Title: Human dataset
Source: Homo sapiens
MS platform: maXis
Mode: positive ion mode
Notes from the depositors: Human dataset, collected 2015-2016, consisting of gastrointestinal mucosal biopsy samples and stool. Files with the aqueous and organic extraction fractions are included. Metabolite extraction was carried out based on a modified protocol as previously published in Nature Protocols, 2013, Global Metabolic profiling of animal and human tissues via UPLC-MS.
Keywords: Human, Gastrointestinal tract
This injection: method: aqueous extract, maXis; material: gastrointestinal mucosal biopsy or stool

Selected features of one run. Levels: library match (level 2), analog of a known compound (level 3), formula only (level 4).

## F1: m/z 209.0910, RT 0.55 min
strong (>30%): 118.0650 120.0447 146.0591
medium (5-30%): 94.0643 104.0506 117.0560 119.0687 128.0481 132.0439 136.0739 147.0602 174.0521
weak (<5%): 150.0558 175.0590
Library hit: Kynurenine; C10H12N2O3; [M+H]+; C(=O)(CC(N)C(=O)O)c1ccccc1N.
Peak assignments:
94.0643: C6H8N+ (*c1ccccc1N)
118.0650: C8H8N+ (loss of C2H5NO3)
120.0447: C7H6NO+ (*C(=O)c1ccccc1N)
128.0481: C9H6N+ (loss of CH7NO3)
132.0439: C8H6NO+ (loss of C2H7NO2)
146.0591: C9H8NO+ (loss of CH5NO2)

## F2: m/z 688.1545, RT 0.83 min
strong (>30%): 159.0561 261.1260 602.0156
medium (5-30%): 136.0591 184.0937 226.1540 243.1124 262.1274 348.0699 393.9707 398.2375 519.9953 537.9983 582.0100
Best structure, with high confidence: 3'-Dephosphocoenzyme A, CC(C)(COP(=O)(O)OP(=O)(O)OCC1OC(n2cnc3c(N)ncnc32)C(O)C1O)C(O)C(=O)NCCC(=O)NCCS (C21H35N7O13P2S, [M+H]+). Estimated probability 1.00.
Candidates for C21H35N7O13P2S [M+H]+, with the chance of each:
3'-Dephosphocoenzyme A, CC(C)(COP(=O)(O)OP(=O)(O)OCC1OC(n2cnc3c(N)ncnc32)C(O)C1O)C(O)C(=O)NCCC(=O)NCCS, p=1.00
none of these, p=0.00
Peak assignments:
136.0591: C4H10NO4+

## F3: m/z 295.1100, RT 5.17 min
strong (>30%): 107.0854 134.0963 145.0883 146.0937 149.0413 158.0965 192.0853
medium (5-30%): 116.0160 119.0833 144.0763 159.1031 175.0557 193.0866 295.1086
C14H19N2O3S+; most likely C14H18N2O3S as [M+H]+. No structure assigned. Estimated probability 0.98.
Peak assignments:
107.0854: C8H11+ (loss of C6H8N2O3S)
116.0160: C4H6NOS+ (loss of C10H13NO2)
134.0963: C9H12N+ (loss of C5H7NO3S)
145.0883: C10H11N+•
149.0413: C9H9S+ (loss of C5H10N2O3)
158.0965: C11H12N+ (loss of C3H7NO3S)
159.1031: C11H13N+•
175.0557: C11H11S+ (loss of C3H8N2O3)
295.1086: C14H19N2O3S+ precursor

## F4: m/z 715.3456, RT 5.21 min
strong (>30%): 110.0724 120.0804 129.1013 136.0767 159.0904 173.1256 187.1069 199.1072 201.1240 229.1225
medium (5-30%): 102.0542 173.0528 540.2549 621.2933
Ion C36H44FN10O5+; neutral C36H43FN10O5, RDBE 20; structure open.
Peak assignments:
102.0542: C4H8NO2+
136.0767: C5H11FNO2+
159.0904: C10H11N2+
187.1069: C8H15N2O3+
201.1240: C7H14FN6+

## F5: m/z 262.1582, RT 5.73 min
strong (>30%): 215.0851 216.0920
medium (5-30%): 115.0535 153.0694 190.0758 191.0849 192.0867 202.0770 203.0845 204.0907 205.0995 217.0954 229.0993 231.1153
Ion formula C19H20N+; adduct and structure open. Estimated probability 1.00.
Peak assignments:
115.0535: C9H7+ (loss of C10H13N)
153.0694: C12H9+ (loss of C7H11N)
191.0849: C15H11+ (loss of C4H9N)
203.0845: C16H11+ (loss of C3H9N)
205.0995: C16H13+ (loss of C3H7N)
216.0920: C17H12+•
231.1153: C18H15+ (loss of CH5N)

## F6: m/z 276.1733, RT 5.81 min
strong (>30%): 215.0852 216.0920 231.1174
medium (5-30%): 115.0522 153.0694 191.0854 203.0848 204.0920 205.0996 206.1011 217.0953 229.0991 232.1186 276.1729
Ion formula C20H22N+; adduct and structure open. Likely class: Dibenzocycloheptenes. Estimated probability 1.00.
Peak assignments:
153.0694: C12H9+ (loss of C8H13N)
191.0854: C15H11+ (loss of C5H11N)
203.0848: C16H11+ (loss of C4H11N)
204.0920: C16H12+•
205.0996: C16H13+ (loss of C4H9N)
216.0920: C17H12+•
276.1729: C20H22N+ precursor

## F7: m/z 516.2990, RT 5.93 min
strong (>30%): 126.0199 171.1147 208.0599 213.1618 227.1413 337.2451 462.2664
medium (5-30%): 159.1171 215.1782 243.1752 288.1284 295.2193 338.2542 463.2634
Taurocholic acid, CC(CCC(=O)NCCS(=O)(=O)O)C1CCC2C3C(O)CC4CC(O)CCC4(C)C3CC(O)C12C or a close isomer (C26H45NO7S, [M+H]+). Likely class: Steroids and steroid derivatives. Estimated probability 0.93.
Candidates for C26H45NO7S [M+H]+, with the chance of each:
Taurocholic acid, CC(CCC(=O)NCCS(=O)(=O)O)C1CCC2C3C(O)CC4CC(O)CCC4(C)C3CC(O)C12C, p=0.30
CC(CCC(=O)NCCS(=O)(=O)O)C1CCC2C3(O)CCC4CC(O)CCC4(C)C3CC(O)C12C, p=0.14
CC1CC(O)CC2CC(O)C3C(CC(O)C4(C)C(C(C)CCC(=O)NCCS(=O)(=O)O)CCC34)C12, p=0.03
none of these, p=0.53
Peak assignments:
159.1171: C12H15+
208.0599: C10H10NO4+
213.1618: C16H21+
215.1782: C16H23+
227.1413: C16H19O+
243.1752: C14H27OS+
338.2542: C16H36NO6+ (loss of C10H10OS)
462.2664: C26H40NO4S+ (loss of 3 H2O)

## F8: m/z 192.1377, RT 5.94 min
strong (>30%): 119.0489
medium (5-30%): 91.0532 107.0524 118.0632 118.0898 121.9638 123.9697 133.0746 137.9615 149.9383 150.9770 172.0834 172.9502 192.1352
Ion formula C12H18NO+; adduct and structure open. Likely class: Benzene and substituted derivatives. Estimated probability 1.00.
Peak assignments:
91.0532: C7H7+ (loss of C5H11NO)
119.0489: C8H7O+ (loss of C4H11N)
192.1352: C12H18NO+ precursor

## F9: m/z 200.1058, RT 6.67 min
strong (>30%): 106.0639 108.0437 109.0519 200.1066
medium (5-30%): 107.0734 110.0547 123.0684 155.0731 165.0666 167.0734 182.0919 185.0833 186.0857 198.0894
C13H14NO+; most likely C13H13NO as [M+H]+. No structure assigned. Estimated probability 0.94.
Candidates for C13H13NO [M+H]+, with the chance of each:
p-(p-Toluidino)phenol, Cc1ccc(Nc2ccc(O)cc2)cc1, p=0.24
4-(3-methylanilino)phenol, Cc1cccc(Nc2ccc(O)cc2)c1, p=0.04
3-(4-methylanilino)phenol, Cc1ccc(Nc2cccc(O)c2)cc1, p=0.03
none of these, p=0.69
Peak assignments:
106.0639: C7H8N+ (loss of C6H6O)
107.0734: C7H9N+•
108.0437: C6H6NO+ (loss of C7H8)
109.0519: C6H7NO+•
185.0833: C12H11NO+•
200.1066: C13H14NO+ precursor

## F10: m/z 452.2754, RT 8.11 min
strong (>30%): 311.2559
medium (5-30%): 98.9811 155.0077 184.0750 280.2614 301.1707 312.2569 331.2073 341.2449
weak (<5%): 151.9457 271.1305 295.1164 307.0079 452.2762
Ion formula C21H43NO7P+; adduct and structure open. Estimated probability 0.99.
Peak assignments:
184.0750: C12H10NO+
271.1305: C10H24O6P+ (loss of C11H19NO)
280.2614: C18H34NO+ (loss of C3H9O6P)
311.2559: C19H35O3+ (loss of C2H8NO4P)
341.2449: C16H38O5P+ (loss of C5H5NO2)
452.2762: C21H43NO7P+ precursor

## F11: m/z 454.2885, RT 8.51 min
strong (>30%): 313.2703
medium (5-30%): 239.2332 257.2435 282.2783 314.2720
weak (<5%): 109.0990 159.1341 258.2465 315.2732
Ion formula C21H45NO7P+; adduct and structure open. Likely class: Glycerophospholipids. Estimated probability 1.00.
Peak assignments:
282.2783: C18H36NO+ (loss of C3H9O6P)
313.2703: C19H37O3+ (loss of C2H8NO4P)

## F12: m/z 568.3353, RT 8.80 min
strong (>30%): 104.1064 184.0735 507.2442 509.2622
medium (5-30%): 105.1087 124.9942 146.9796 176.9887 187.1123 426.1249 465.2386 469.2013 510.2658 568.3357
Ion formula C28H52NNaO7P+; adduct and structure open. Likely class: Glycerophospholipids. Another ion of the same compound would help confirm this. Estimated probability 0.96.
Peak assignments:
104.1064: C5H14NO+
509.2622: C25H43NaO7P+ (loss of C3H9N)
568.3357: C28H52NNaO7P+ precursor

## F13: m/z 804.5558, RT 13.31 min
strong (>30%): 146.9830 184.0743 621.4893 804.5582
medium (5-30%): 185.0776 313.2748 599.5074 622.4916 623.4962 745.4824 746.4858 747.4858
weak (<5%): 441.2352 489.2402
Ion formula C44H80NNaO8P+; adduct and structure open. Estimated probability 0.98.
Peak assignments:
146.9830: C4H4O4P+
184.0743: C12H10NO+
599.5074: C34H73NaO4P+
747.4858: C41H73NaO8P+ (loss of C3H7N)
